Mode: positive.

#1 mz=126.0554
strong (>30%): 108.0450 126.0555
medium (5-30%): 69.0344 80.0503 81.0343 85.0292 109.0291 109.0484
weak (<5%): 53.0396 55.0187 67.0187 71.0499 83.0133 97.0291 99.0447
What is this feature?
Composition C6H8NO2+; not identified further. It comes off at 287 s.
Peak assignments: m/z 126.0555 C6H8NO2+ precursor; m/z 109.0291 C6H5O2+ (NH3 lost); m/z 108.0450 C6H6NO+ (H2O lost); m/z 99.0447 C5H7O2+ (HCN lost); m/z 97.0291 C5H5O2+ (CH3N lost); m/z 85.0292 C4H5O2+ (C2H3N lost); m/z 81.0343 C5H5O+ (CH3NO lost); m/z 80.0503 C5H6N+ (CH2O2 lost); m/z 71.0499 C4H7O+ (C2HNO lost); m/z 69.0344 C4H5O+ (C2H3NO lost); m/z 53.0396 C4H5+ (C2H3NO2 lost)

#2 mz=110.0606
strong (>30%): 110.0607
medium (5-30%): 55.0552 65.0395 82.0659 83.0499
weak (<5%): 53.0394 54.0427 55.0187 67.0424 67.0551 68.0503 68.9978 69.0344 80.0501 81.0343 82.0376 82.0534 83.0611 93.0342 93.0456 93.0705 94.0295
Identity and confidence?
Composition C6H8NO+; not identified further. It comes off at 287 s.
Peak assignments: m/z 110.0607 C6H8NO+ precursor; m/z 94.0295 C5H4NO+ (CH4 lost); m/z 93.0342 C6H5O+ (NH3 lost); m/z 83.0499 C5H7O+ (HCN lost); m/z 82.0659 C5H8N+ (CO lost); m/z 81.0343 C5H5O+ (CH3N lost); m/z 80.0501 C5H6N+ (CH2O lost); m/z 69.0344 C4H5O+ (C2H3N lost); m/z 68.0503 C4H6N+ (C2H2O lost); m/z 67.0551 C5H7+ (HNCO lost); m/z 65.0395 C5H5+ (CH3NO lost); m/z 55.0552 C4H7+ (C2HNO lost); m/z 55.0187 C3H3O+ (C3H5N lost); m/z 53.0394 C4H5+ (C2H3NO lost)

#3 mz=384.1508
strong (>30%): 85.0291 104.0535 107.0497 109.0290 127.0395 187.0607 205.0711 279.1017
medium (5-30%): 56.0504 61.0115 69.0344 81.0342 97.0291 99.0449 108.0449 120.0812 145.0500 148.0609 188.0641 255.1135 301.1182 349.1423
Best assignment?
Composition C14H26NO11+; not identified further. It comes off at 289 s.
Peak assignments: m/z 301.1182 C13H19NO7+•; m/z 205.0711 C8H13O6+; m/z 187.0607 C8H11O5+; m/z 145.0500 C6H9O4+; m/z 127.0395 C6H7O3+; m/z 109.0290 C6H5O2+; m/z 107.0497 C7H7O+; m/z 99.0449 C5H7O2+; m/z 97.0291 C5H5O2+; m/z 85.0291 C4H5O2+; m/z 81.0342 C5H5O+; m/z 69.0344 C4H5O+

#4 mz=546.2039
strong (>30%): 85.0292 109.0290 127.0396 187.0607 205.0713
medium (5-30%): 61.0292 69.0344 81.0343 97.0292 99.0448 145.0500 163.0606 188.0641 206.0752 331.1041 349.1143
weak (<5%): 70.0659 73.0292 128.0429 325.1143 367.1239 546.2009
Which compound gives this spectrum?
C20H36NO16+; most likely C20H32O16 as [M+NH4]+. No structure assigned. It comes off at 291 s.
Peak assignments: m/z 546.2009 C20H36NO16+ precursor; m/z 349.1143 C14H21O10+; m/z 325.1143 C12H21O10+; m/z 205.0713 C8H13O6+; m/z 187.0607 C8H11O5+; m/z 163.0606 C6H11O5+; m/z 145.0500 C6H9O4+; m/z 127.0396 C6H7O3+; m/z 109.0290 C6H5O2+; m/z 99.0448 C5H7O2+; m/z 97.0292 C5H5O2+; m/z 85.0292 C4H5O2+; m/z 81.0343 C5H5O+; m/z 69.0344 C4H5O+; m/z 61.0292 C2H5O2+

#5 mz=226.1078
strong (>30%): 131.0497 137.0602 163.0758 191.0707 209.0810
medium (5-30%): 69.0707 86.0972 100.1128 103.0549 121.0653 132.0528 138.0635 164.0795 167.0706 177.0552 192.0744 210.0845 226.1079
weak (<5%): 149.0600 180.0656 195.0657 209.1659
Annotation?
Composition C11H16NO4+; not identified further. It comes off at 293 s.
Peak assignments: m/z 226.1079 C11H16NO4+ precursor; m/z 209.0810 C11H13O4+ (NH3 lost); m/z 195.0657 C10H11O4+ (CH5N lost); m/z 191.0707 C11H11O3+ (H2O + NH3 lost); m/z 180.0656 C9H10NO3+ (C2H6O lost); m/z 177.0552 C10H9O3+ (CH7NO lost); m/z 167.0706 C9H11O3+ (C2H5NO lost); m/z 163.0758 C10H11O2+ (CH5NO2 lost); m/z 149.0600 C9H9O2+ (C2H7NO2 lost); m/z 137.0602 C8H9O2+ (C3H7NO2 lost); m/z 131.0497 C9H7O+ (C2H9NO3 lost); m/z 121.0653 C8H9O+; m/z 103.0549 C8H7+; m/z 86.0972 C5H12N+; m/z 69.0707 C5H9+

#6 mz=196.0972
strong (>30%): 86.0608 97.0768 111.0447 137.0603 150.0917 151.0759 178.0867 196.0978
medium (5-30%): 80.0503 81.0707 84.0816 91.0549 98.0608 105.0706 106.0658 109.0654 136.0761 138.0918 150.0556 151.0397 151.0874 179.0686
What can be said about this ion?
Composition C10H14NO3+; not identified further. It comes off at 307 s.
Peak assignments: m/z 196.0978 C10H14NO3+ precursor; m/z 178.0867 C10H12NO2+ (H2O lost); m/z 151.0759 C9H11O2+ (CH3NO lost); m/z 151.0397 C8H7O3+ (C2H7N lost); m/z 150.0917 C9H12NO+ (CH2O2 lost); m/z 150.0556 C8H8NO2+ (C2H6O lost); m/z 138.0918 C8H12NO+ (C2H2O2 lost); m/z 137.0603 C8H9O2+ (C2H5NO lost); m/z 136.0761 C8H10NO+ (C2H4O2 lost); m/z 111.0447 C6H7O2+ (C4H7NO lost); m/z 109.0654 C7H9O+ (C3H5NO2 lost); m/z 106.0658 C7H8N+ (C3H6O3 lost); m/z 105.0706 C8H9+ (C2H5NO3 lost); m/z 98.0608 C5H8NO+ (C5H6O2 lost); m/z 91.0549 C7H7+; m/z 86.0608 C4H8NO+; m/z 84.0816 C5H10N+; m/z 81.0707 C6H9+; m/z 80.0503 C5H6N+

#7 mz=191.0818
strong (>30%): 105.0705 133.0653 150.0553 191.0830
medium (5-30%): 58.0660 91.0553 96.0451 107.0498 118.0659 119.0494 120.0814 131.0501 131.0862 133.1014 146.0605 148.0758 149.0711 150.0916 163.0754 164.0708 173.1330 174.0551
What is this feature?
Composition C10H11N2O2+; not identified further. It comes off at 307 s.
Peak assignments: m/z 191.0830 C10H11N2O2+ precursor; m/z 174.0551 C10H8NO2+ (NH3 lost); m/z 164.0708 C9H10NO2+ (HCN lost); m/z 150.0553 C8H8NO2+ (C2H3N lost); m/z 149.0711 C8H9N2O+ (C2H2O lost); m/z 148.0758 C9H10NO+ (HNCO lost); m/z 146.0605 C9H8NO+ (CH3NO lost); m/z 133.0653 C9H9O+ (CH2N2O lost); m/z 131.0501 C9H7O+ (CH4N2O lost); m/z 120.0814 C8H10N+ (C2HNO2 lost); m/z 119.0494 C8H7O+ (C2H4N2O lost); m/z 118.0659 C8H8N+ (C2H3NO2 lost); m/z 107.0498 C7H7O+ (C3H4N2O lost); m/z 105.0705 C8H9+ (C2H2N2O2 lost); m/z 96.0451 C5H6NO+ (C5H5NO lost); m/z 91.0553 C7H7+

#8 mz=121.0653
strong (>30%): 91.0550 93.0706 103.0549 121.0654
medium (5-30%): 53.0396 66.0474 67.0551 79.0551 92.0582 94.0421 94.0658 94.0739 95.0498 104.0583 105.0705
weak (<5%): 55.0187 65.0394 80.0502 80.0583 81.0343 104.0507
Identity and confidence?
Composition C8H9O+; not identified further. It comes off at 310 s.
Peak assignments: m/z 121.0654 C8H9O+ precursor; m/z 103.0549 C8H7+ (H2O lost); m/z 95.0498 C6H7O+ (C2H2 lost); m/z 94.0421 C6H6O+•; m/z 93.0706 C7H9+ (CO lost); m/z 91.0550 C7H7+ (CH2O lost); m/z 81.0343 C5H5O+ (C3H4 lost); m/z 79.0551 C6H7+ (C2H2O lost); m/z 67.0551 C5H7+ (C3H2O lost); m/z 65.0394 C5H5+ (C3H4O lost); m/z 55.0187 C3H3O+ (C5H6 lost); m/z 53.0396 C4H5+ (C4H4O lost)

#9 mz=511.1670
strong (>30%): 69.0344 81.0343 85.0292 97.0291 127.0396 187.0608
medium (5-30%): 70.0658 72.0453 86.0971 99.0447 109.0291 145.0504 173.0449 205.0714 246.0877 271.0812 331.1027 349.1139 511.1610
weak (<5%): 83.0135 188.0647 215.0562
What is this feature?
Composition C20H31O15+; not identified further. It comes off at 311 s.
Peak assignments: m/z 349.1139 C14H21O10+; m/z 215.0562 C9H11O6+; m/z 205.0714 C8H13O6+; m/z 187.0608 C8H11O5+; m/z 173.0449 C7H9O5+; m/z 145.0504 C6H9O4+; m/z 127.0396 C6H7O3+; m/z 109.0291 C6H5O2+; m/z 99.0447 C5H7O2+; m/z 97.0291 C5H5O2+; m/z 85.0292 C4H5O2+; m/z 83.0135 C4H3O2+; m/z 81.0343 C5H5O+; m/z 69.0344 C4H5O+

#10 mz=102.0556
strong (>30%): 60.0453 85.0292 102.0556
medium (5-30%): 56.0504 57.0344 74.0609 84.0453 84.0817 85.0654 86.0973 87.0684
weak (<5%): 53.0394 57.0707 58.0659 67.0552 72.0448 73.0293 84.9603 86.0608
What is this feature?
Composition C4H8NO2+; not identified further. It comes off at 313 s.
Peak assignments: m/z 102.0556 C4H8NO2+ precursor; m/z 85.0292 C4H5O2+ (NH3 lost); m/z 84.0453 C4H6NO+ (H2O lost); m/z 74.0609 C3H8NO+ (CO lost); m/z 60.0453 C2H6NO+ (C2H2O lost); m/z 57.0344 C3H5O+ (CH3NO lost); m/z 56.0504 C3H6N+ (CH2O2 lost)

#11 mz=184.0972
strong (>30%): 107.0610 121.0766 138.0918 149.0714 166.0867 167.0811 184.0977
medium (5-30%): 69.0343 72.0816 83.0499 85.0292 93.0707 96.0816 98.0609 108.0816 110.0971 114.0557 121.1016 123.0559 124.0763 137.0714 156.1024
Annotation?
Composition C9H14NO3+; not identified further. This ion alone may not settle the call. It comes off at 322 s.
Peak assignments: m/z 184.0977 C9H14NO3+ precursor; m/z 166.0867 C9H12NO2+ (H2O lost); m/z 156.1024 C8H14NO2+ (CO lost); m/z 138.0918 C8H12NO+ (CH2O2 lost); m/z 124.0763 C7H10NO+ (C2H4O2 lost); m/z 114.0557 C5H8NO2+ (C4H6O lost); m/z 110.0971 C7H12N+ (C2H2O3 lost); m/z 108.0816 C7H10N+ (C2H4O3 lost); m/z 98.0609 C5H8NO+ (C4H6O2 lost); m/z 96.0816 C6H10N+ (C3H4O3 lost); m/z 93.0707 C7H9+ (C2H5NO3 lost); m/z 85.0292 C4H5O2+ (C5H9NO lost); m/z 83.0499 C5H7O+; m/z 72.0816 C4H10N+; m/z 69.0343 C4H5O+

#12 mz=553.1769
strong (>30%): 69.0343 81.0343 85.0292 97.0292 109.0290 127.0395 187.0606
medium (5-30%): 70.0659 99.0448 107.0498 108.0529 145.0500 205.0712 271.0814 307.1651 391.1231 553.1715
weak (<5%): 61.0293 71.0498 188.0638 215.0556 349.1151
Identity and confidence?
Composition C22H33O16+; not identified further. It comes off at 323 s.
Peak assignments: m/z 349.1151 C14H21O10+; m/z 215.0556 C9H11O6+; m/z 205.0712 C8H13O6+; m/z 187.0606 C8H11O5+; m/z 145.0500 C6H9O4+; m/z 127.0395 C6H7O3+; m/z 109.0290 C6H5O2+; m/z 107.0498 C7H7O+; m/z 99.0448 C5H7O2+; m/z 97.0292 C5H5O2+; m/z 85.0292 C4H5O2+; m/z 81.0343 C5H5O+; m/z 69.0343 C4H5O+; m/z 61.0293 C2H5O2+

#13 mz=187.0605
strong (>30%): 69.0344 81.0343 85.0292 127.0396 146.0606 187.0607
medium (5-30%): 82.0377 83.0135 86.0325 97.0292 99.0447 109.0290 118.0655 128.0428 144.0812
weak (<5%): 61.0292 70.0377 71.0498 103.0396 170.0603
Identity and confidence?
Composition C8H11O5+; not identified further. It comes off at 323 s.
Candidates, with the chance of each: 0.15 CC(=O)OC1C2OCC(O2)C(O)C1O as [M+H-H2O]+; 0.12 CC(=O)OC1C(O)C2COC(O2)C1O as [M+H-H2O]+; 0.03 CC(=O)OC1C2OCC(O2)C2OC21 as [M+H]+; 0.70 none of these
Peak assignments: m/z 187.0607 C8H11O5+ precursor; m/z 127.0396 C6H7O3+ (C2H4O2 lost); m/z 109.0290 C6H5O2+ (C2H6O3 lost); m/z 99.0447 C5H7O2+ (C3H4O3 lost); m/z 97.0292 C5H5O2+ (C3H6O3 lost); m/z 85.0292 C4H5O2+; m/z 83.0135 C4H3O2+; m/z 81.0343 C5H5O+; m/z 71.0498 C4H7O+; m/z 69.0344 C4H5O+

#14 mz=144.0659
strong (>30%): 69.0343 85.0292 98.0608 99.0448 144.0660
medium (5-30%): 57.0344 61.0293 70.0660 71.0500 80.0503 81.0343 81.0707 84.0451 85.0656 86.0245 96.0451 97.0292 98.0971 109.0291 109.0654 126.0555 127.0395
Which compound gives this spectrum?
Composition C6H10NO3+; not identified further. It comes off at 327 s.
Peak assignments: m/z 144.0660 C6H10NO3+ precursor; m/z 127.0395 C6H7O3+ (NH3 lost); m/z 126.0555 C6H8NO2+ (H2O lost); m/z 109.0291 C6H5O2+ (H2O + NH3 lost); m/z 99.0448 C5H7O2+ (CH3NO lost); m/z 98.0608 C5H8NO+ (CH2O2 lost); m/z 97.0292 C5H5O2+ (CH5NO lost); m/z 96.0451 C5H6NO+ (CH4O2 lost); m/z 86.0245 C3H4NO2+ (C3H6O lost); m/z 85.0656 C5H9O+ (CHNO2 lost); m/z 85.0292 C4H5O2+ (C2H5NO lost); m/z 84.0451 C4H6NO+ (C2H4O2 lost); m/z 81.0343 C5H5O+ (CH5NO2 lost); m/z 80.0503 C5H6N+ (CH2O2 + H2O lost); m/z 71.0500 C4H7O+ (C2H3NO2 lost); m/z 70.0660 C4H8N+ (C2H2O3 lost); m/z 69.0343 C4H5O+ (C2H5NO2 lost); m/z 61.0293 C2H5O2+ (C4H5NO lost); m/z 57.0344 C3H5O+ (C3H5NO2 lost)

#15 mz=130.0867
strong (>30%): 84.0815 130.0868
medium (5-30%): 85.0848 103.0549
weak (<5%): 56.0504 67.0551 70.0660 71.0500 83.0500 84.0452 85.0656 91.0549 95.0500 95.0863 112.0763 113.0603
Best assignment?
C6H12NO2+; most likely C6H11NO2 as [M+H]+. No structure assigned. It comes off at 327 s.
Peak assignments: m/z 130.0868 C6H12NO2+ precursor; m/z 95.0500 C6H7O+ (H2O + NH3 lost); m/z 84.0815 C5H10N+ (CH2O2 lost); m/z 84.0452 C4H6NO+ (C2H6O lost); m/z 71.0500 C4H7O+ (C2H5NO lost); m/z 67.0551 C5H7+ (CH5NO2 lost)

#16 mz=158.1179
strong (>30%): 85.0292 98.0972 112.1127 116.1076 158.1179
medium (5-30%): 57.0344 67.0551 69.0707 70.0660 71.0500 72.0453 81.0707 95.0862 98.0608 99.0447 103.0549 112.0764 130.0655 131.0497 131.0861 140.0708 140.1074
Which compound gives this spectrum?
C8H16NO2+; most likely C8H15NO2 as [M+H]+. No structure assigned. It comes off at 331 s.
Candidates for C8H15NO2 [M+H]+, with the chance of each: 0.39 2-aminooct-4-enoic acid, CCCC=CCC(N)C(=O)O; 0.61 none of these
Peak assignments: m/z 158.1179 C8H16NO2+ precursor; m/z 140.1074 C8H14NO+ (H2O lost); m/z 116.1076 C6H14NO+ (C2H2O lost); m/z 112.1127 C7H14N+ (CH2O2 lost); m/z 112.0764 C6H10NO+ (C2H6O lost); m/z 99.0447 C5H7O2+ (C3H9N lost); m/z 98.0972 C6H12N+ (C2H4O2 lost); m/z 98.0608 C5H8NO+ (C3H8O lost); m/z 95.0862 C7H11+ (CH5NO2 lost); m/z 85.0292 C4H5O2+ (C4H11N lost); m/z 81.0707 C6H9+ (C2H7NO2 lost); m/z 72.0453 C3H6NO+ (C5H10O lost); m/z 71.0500 C4H7O+ (C4H9NO lost); m/z 70.0660 C4H8N+ (C4H8O2 lost); m/z 69.0707 C5H9+ (C3H7NO2 lost); m/z 67.0551 C5H7+ (C3H9NO2 lost); m/z 57.0344 C3H5O+

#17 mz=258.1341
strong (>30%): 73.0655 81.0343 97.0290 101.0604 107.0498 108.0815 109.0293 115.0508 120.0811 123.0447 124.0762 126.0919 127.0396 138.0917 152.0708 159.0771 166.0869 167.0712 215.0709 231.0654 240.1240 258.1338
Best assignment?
Composition C12H20NO5+; not identified further. It comes off at 332 s.
Peak assignments: m/z 258.1338 C12H20NO5+ precursor; m/z 240.1240 C12H18NO4+ (H2O lost); m/z 167.0712 C9H11O3+ (C3H9NO2 lost); m/z 166.0869 C9H12NO2+ (C3H8O3 lost); m/z 152.0708 C8H10NO2+; m/z 138.0917 C8H12NO+; m/z 127.0396 C6H7O3+; m/z 126.0919 C7H12NO+; m/z 124.0762 C7H10NO+; m/z 123.0447 C7H7O2+; m/z 120.0811 C8H10N+; m/z 109.0293 C6H5O2+; m/z 108.0815 C7H10N+; m/z 107.0498 C7H7O+; m/z 101.0604 C5H9O2+; m/z 97.0290 C5H5O2+; m/z 81.0343 C5H5O+; m/z 73.0655 C4H9O+

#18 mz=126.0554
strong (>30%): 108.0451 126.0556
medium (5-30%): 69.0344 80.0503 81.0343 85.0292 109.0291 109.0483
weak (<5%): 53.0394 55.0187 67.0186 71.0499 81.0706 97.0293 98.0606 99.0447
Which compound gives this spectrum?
Composition C6H8NO2+; not identified further. It comes off at 332 s.
Peak assignments: m/z 126.0556 C6H8NO2+ precursor; m/z 109.0291 C6H5O2+ (NH3 lost); m/z 108.0451 C6H6NO+ (H2O lost); m/z 99.0447 C5H7O2+ (HCN lost); m/z 97.0293 C5H5O2+ (CH3N lost); m/z 85.0292 C4H5O2+ (C2H3N lost); m/z 81.0343 C5H5O+ (CH3NO lost); m/z 80.0503 C5H6N+ (CH2O2 lost); m/z 71.0499 C4H7O+ (C2HNO lost); m/z 69.0344 C4H5O+ (C2H3NO lost); m/z 53.0394 C4H5+ (C2H3NO2 lost)

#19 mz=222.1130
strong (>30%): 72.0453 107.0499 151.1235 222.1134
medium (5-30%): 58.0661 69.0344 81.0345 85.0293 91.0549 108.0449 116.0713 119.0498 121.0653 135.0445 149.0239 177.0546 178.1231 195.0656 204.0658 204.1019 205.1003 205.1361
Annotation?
Composition C12H16NO3+; not identified further. It comes off at 332 s.
Peak assignments: m/z 222.1134 C12H16NO3+ precursor; m/z 178.1231 C11H16NO+ (CO2 lost); m/z 177.0546 C10H9O3+ (C2H7N lost); m/z 149.0239 C8H5O3+ (C4H11N lost); m/z 135.0445 C8H7O2+ (C4H9NO lost); m/z 121.0653 C8H9O+; m/z 119.0498 C8H7O+; m/z 116.0713 C5H10NO2+; m/z 108.0449 C6H6NO+; m/z 107.0499 C7H7O+; m/z 91.0549 C7H7+; m/z 85.0293 C4H5O2+; m/z 81.0345 C5H5O+; m/z 72.0453 C3H6NO+; m/z 69.0344 C4H5O+; m/z 58.0661 C3H8N+

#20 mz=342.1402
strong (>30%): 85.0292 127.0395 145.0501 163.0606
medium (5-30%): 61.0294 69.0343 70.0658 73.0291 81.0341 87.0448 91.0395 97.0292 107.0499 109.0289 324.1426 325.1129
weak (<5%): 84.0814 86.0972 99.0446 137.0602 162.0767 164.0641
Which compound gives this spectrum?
Composition C12H24NO10+; not identified further. It comes off at 336 s.
Peak assignments: m/z 163.0606 C6H11O5+; m/z 145.0501 C6H9O4+; m/z 137.0602 C8H9O2+; m/z 127.0395 C6H7O3+; m/z 109.0289 C6H5O2+; m/z 107.0499 C7H7O+; m/z 99.0446 C5H7O2+; m/z 97.0292 C5H5O2+; m/z 91.0395 C3H7O3+; m/z 87.0448 C4H7O2+; m/z 85.0292 C4H5O2+; m/z 81.0341 C5H5O+; m/z 73.0291 C3H5O2+; m/z 69.0343 C4H5O+; m/z 61.0294 C2H5O2+

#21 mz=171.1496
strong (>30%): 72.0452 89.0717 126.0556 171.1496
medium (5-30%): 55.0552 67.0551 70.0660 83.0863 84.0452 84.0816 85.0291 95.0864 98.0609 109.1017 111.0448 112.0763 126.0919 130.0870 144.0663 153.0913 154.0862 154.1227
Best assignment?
C9H19N2O+; most likely C9H18N2O as [M+H]+. No structure assigned. It comes off at 336 s.
Candidates for C9H18N2O [M+H]+, with the chance of each: 0.19 3-Cyclohexyl-1,1-dimethylurea, CN(C)C(=O)NC1CCCCC1; 0.81 none of these
Peak assignments: m/z 171.1496 C9H19N2O+ precursor; m/z 154.1227 C9H16NO+ (NH3 lost); m/z 126.0919 C7H12NO+ (C2H7N lost); m/z 112.0763 C6H10NO+ (C3H9N lost); m/z 109.1017 C8H13+ (CH6N2O lost); m/z 98.0609 C5H8NO+ (C4H11N lost); m/z 95.0864 C7H11+ (C2H8N2O lost); m/z 89.0717 C3H9N2O+ (C6H10 lost); m/z 84.0816 C5H10N+ (C4H9NO lost); m/z 84.0452 C4H6NO+ (C5H13N lost); m/z 83.0863 C6H11+ (C3H8N2O lost); m/z 72.0452 C3H6NO+ (C6H13N lost); m/z 70.0660 C4H8N+; m/z 67.0551 C5H7+; m/z 55.0552 C4H7+

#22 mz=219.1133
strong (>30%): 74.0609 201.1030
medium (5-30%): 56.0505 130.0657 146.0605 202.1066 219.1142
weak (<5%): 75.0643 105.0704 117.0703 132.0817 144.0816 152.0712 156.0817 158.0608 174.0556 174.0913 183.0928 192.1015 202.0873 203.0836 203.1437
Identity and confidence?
C12H15N2O2+; most likely C12H14N2O2 as [M+H]+. No structure assigned. It comes off at 337 s.
Candidates for C12H14N2O2 [M+H]+, with the chance of each: 0.37 2-(2-hydroxyethylamino)-1-(1H-indol-3-yl)ethanone, O=C(CNCCO)c1c[nH]c2ccccc12; 0.63 none of these
Peak assignments: m/z 219.1142 C12H15N2O2+ precursor; m/z 201.1030 C12H13N2O+ (H2O lost); m/z 146.0605 C9H8NO+ (C3H7NO lost); m/z 130.0657 C9H8N+ (C3H7NO2 lost); m/z 74.0609 C3H8NO+; m/z 56.0505 C3H6N+

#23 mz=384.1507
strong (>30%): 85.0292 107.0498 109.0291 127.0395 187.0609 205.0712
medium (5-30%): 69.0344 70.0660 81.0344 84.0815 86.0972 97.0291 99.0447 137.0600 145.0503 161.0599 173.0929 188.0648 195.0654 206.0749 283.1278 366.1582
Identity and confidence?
Composition C14H26NO11+; not identified further. It comes off at 338 s.
Peak assignments: m/z 205.0712 C8H13O6+; m/z 195.0654 C10H11O4+; m/z 187.0609 C8H11O5+; m/z 161.0599 C10H9O2+; m/z 145.0503 C6H9O4+; m/z 137.0600 C8H9O2+; m/z 127.0395 C6H7O3+; m/z 109.0291 C6H5O2+; m/z 107.0498 C7H7O+; m/z 99.0447 C5H7O2+; m/z 97.0291 C5H5O2+; m/z 85.0292 C4H5O2+; m/z 81.0344 C5H5O+; m/z 69.0344 C4H5O+

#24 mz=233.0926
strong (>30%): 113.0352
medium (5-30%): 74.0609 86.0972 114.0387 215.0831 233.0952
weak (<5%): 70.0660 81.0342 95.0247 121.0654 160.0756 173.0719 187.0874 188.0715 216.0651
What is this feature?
C12H13N2O3+; most likely C12H12N2O3 as [M+H]+. No structure assigned. It comes off at 341 s.
Peak assignments: m/z 233.0952 C12H13N2O3+ precursor; m/z 215.0831 C12H11N2O2+ (H2O lost); m/z 113.0352 C4H5N2O2+; m/z 74.0609 C3H8NO+; m/z 70.0660 C4H8N+

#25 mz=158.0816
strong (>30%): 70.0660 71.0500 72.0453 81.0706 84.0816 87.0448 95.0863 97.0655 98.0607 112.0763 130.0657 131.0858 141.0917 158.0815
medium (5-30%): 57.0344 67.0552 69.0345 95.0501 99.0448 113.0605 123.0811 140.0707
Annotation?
Composition C7H12NO3+; not identified further. It comes off at 341 s.
Peak assignments: m/z 158.0815 C7H12NO3+ precursor; m/z 140.0707 C7H10NO2+ (H2O lost); m/z 113.0605 C6H9O2+ (CH3NO lost); m/z 112.0763 C6H10NO+ (CH2O2 lost); m/z 99.0448 C5H7O2+ (C2H5NO lost); m/z 98.0607 C5H8NO+ (C2H4O2 lost); m/z 97.0655 C6H9O+ (CH3NO2 lost); m/z 95.0501 C6H7O+ (CH5NO2 lost); m/z 87.0448 C4H7O2+ (C3H5NO lost); m/z 84.0816 C5H10N+ (C2H2O3 lost); m/z 81.0706 C6H9+ (CH3NO3 lost); m/z 72.0453 C3H6NO+ (C4H6O2 lost); m/z 71.0500 C4H7O+ (C3H5NO2 lost); m/z 70.0660 C4H8N+ (C3H4O3 lost); m/z 69.0345 C4H5O+ (C3H7NO2 lost); m/z 67.0552 C5H7+ (C2H5NO3 lost); m/z 57.0344 C3H5O+

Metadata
Organism: Cyrtopodium glutiniferum
Instrument: Q Exactive Plus
Preparation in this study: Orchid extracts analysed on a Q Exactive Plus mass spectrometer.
Dataset: Cyrtopodium glutiniferum Atlantic Forest
Accession: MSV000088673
